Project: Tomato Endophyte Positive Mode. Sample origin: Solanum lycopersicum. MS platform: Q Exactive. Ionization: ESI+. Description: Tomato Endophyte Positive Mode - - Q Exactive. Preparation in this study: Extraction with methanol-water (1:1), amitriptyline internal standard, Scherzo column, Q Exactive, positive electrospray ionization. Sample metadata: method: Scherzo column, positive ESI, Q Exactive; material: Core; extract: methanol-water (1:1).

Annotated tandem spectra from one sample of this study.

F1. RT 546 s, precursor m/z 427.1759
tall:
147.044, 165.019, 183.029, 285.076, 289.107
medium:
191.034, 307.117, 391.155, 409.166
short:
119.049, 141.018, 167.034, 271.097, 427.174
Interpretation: The ion is C24H27O7+. Class: Flavonoids. (p = 0.99).
Assigned peaks: 119.049: C8H7O+; 141.018: C6H5O4+; 147.044: C9H7O2+; 165.019: C8H5O4+; 183.029: C8H7O5+; 191.034: C10H7O4+; 271.097: C16H15O4+ (loss of C8H12O3); 285.076: C16H13O5+ (loss of C8H14O2); 289.107: C16H17O5+ (loss of C8H10O2); 307.117: C16H19O6+ (loss of C8H8O); 391.155: C24H23O5+ (loss of 2 H2O); 409.166: C24H25O6+ (loss of H2O); 427.174: precursor

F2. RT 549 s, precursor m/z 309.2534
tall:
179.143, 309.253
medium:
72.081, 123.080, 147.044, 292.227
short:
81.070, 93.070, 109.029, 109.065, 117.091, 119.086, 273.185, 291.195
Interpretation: The ion is C18H33N2O2+. (p = 0.99).
Assigned peaks: 72.081: C4H10N+; 81.070: C6H9+; 109.029: C6H5O2+; 123.080: C8H11O+ (loss of C10H22N2O); 147.044: C9H7O2+ (loss of C9H26N2); 179.143: C12H19O+ (loss of C6H14N2O); 292.227: C18H30NO2+ (loss of NH3); 309.253: precursor

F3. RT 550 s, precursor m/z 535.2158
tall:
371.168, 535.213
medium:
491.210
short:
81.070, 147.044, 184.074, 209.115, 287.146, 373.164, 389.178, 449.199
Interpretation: Ion C25H36NaO11+, likely [M+Na]+ of C25H36O11; structure open. Class: Fatty Acyls. (p = 0.91).
Assigned peaks: 147.044: C9H7O2+; 371.168: C16H28NaO8+ (loss of C9H8O3); 389.178: C16H30NaO9+ (loss of C9H6O2); 535.213: precursor

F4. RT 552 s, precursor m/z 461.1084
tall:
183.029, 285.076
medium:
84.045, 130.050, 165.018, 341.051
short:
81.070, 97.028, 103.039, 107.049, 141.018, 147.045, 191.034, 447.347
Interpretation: Best ion formula, uncertain: C22H21O11+. (p = 0.70).
Assigned peaks: 103.039: C4H7O3+; 107.049: C7H7O+; 165.018: C8H5O4+; 183.029: C8H7O5+; 191.034: C10H7O4+; 285.076: C16H13O5+ (loss of C6H8O6); 341.051: C14H13O10+ (loss of C8H8O)

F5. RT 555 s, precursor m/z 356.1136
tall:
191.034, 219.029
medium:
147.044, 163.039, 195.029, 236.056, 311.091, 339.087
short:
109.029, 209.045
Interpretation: The ion is C19H18NO6+. Class: Flavonoids. (p = 0.98).
Assigned peaks: 109.029: C6H5O2+; 147.044: C9H7O2+; 163.039: C9H7O3+ (loss of C10H11NO3); 191.034: C10H7O4+ (loss of C9H11NO2); 195.029: C9H7O5+ (loss of C10H11NO); 219.029: C11H7O5+ (loss of C8H11NO); 236.056: C11H10NO5+ (loss of C8H8O); 311.091: C18H15O5+ (loss of CH3NO); 339.087: C19H15O6+ (loss of NH3)

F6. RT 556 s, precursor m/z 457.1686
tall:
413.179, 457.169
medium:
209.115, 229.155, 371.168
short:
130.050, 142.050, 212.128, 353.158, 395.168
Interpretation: Ion C19H30NaO11+, likely [M+Na]+ of C19H30O11; structure open. (p = 0.90).
Assigned peaks: 209.115: C10H18NaO3+; 353.158: C16H26NaO7+ (loss of C3H4O4); 371.168: C16H28NaO8+ (loss of C3H2O3); 413.179: C18H30NaO9+ (loss of CO2); 457.169: precursor

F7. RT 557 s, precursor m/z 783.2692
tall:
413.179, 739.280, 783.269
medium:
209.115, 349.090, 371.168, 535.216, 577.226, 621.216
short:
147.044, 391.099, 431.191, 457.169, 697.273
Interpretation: Ion C34H48NaO19+, likely [M+Na]+ of C34H48O19; structure open. (p = 0.94).
Assigned peaks: 147.044: C9H7O2+; 209.115: C10H18NaO3+; 349.090: C15H18NaO8+; 371.168: C16H28NaO8+; 391.099: C26H15O4+; 413.179: C18H30NaO9+; 457.169: C19H30NaO11+; 577.226: C27H38NaO12+; 621.216: C28H38NaO14+ (loss of C6H10O5); 697.273: C33H45O16+ (loss of CH3NaO3); 739.280: C33H48NaO17+ (loss of CO2); 783.269: precursor

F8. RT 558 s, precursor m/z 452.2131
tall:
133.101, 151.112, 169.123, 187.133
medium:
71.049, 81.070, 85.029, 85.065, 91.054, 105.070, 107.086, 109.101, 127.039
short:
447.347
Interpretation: Ion C19H34NO11+, likely [M+NH4]+ of C19H30O11; structure open. (p = 0.95).
Assigned peaks: 71.049: C4H7O+; 81.070: C6H9+; 85.029: C4H5O2+; 85.065: C5H9O+; 91.054: C7H7+; 105.070: C8H9+; 107.086: C8H11+; 109.101: C8H13+; 127.039: C6H7O3+; 133.101: C10H13+; 151.112: C10H15O+; 169.123: C10H17O2+; 187.133: C10H19O3+

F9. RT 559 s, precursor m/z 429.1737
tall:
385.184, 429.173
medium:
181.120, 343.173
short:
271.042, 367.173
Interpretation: Ion C18H30NaO10+, likely [M+Na]+ of C18H30O10; structure open. (p = 0.96).
Assigned peaks: 181.120: C9H18NaO2+; 271.042: C9H12NaO8+ (loss of C9H18O2); 343.173: C15H28NaO7+ (loss of C3H2O3); 385.184: C17H30NaO8+ (loss of CO2); 429.173: precursor

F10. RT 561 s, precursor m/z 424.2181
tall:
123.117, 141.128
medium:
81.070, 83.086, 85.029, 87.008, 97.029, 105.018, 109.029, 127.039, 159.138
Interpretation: Ion C18H34NO10+, likely [M+NH4]+ of C18H30O10; structure open. (p = 0.99).
Assigned peaks: 81.070: C6H9+; 83.086: C6H11+; 85.029: C4H5O2+; 87.008: C3H3O3+; 97.029: C5H5O2+; 105.018: C3H5O4+; 109.029: C6H5O2+; 123.117: C9H15+; 127.039: C6H7O3+; 141.128: C9H17O+; 159.138: C9H19O2+

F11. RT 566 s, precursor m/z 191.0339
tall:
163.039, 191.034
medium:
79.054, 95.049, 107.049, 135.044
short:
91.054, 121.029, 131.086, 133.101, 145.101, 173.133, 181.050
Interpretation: The ion is C10H7O4+. (p = 0.99).
Assigned peaks: 107.049: C7H7O+ (loss of C3O3); 121.029: C7H5O2+ (loss of C3H2O2); 135.044: C8H7O2+ (loss of C2O2); 163.039: C9H7O3+ (loss of CO); 191.034: precursor

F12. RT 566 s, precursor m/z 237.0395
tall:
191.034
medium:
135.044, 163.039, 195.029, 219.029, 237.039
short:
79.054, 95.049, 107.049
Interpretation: The ion is C11H9O6+. (p = 1.00).
Assigned peaks: 135.044: C8H7O2+ (loss of C3H2O4); 163.039: C9H7O3+ (loss of C2H2O3); 191.034: C10H7O4+ (loss of CH2O2); 195.029: C9H7O5+ (loss of C2H2O); 219.029: C11H7O5+ (loss of H2O); 237.039: precursor
